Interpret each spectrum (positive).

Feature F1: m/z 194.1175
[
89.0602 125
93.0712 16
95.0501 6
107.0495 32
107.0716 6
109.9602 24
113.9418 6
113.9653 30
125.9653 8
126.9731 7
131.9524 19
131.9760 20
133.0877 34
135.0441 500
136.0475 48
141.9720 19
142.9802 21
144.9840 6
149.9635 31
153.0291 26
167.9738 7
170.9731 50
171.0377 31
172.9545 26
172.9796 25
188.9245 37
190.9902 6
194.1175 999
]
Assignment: Assigned ions: 135.0441 C8H7O2+, 107.0495 C7H7O+. The ion is C11H16NO2+. Confidence 0.99. Eluted at 36 s.

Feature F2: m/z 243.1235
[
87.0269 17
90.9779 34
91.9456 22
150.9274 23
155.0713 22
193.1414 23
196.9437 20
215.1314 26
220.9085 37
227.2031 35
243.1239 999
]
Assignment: No annotation. Eluted at 46 s.

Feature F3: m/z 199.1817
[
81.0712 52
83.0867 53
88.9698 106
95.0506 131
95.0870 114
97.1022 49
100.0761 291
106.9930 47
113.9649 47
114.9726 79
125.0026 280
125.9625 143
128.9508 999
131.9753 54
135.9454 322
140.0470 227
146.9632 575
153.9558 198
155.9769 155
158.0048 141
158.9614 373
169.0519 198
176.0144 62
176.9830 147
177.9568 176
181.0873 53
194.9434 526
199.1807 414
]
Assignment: No annotation. Eluted at 54 s.

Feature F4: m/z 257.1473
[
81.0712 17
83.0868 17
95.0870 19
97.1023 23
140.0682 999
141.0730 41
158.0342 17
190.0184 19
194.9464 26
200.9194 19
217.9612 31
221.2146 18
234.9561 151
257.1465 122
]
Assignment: The ion is C10H22N2NaO4+. Confidence 0.96. Eluted at 65 s.

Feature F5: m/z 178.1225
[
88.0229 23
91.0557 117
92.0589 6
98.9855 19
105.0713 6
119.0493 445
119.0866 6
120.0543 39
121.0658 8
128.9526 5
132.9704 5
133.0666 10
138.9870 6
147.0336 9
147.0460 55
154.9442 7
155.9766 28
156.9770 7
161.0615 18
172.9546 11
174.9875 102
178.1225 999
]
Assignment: The ion is C11H16NO+. Confidence 1.00. Eluted at 92 s.

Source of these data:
Listed for the study as a whole: Homo sapiens, environmental samples
Instrument: Orbitrap (Q-Exactive)
Preparation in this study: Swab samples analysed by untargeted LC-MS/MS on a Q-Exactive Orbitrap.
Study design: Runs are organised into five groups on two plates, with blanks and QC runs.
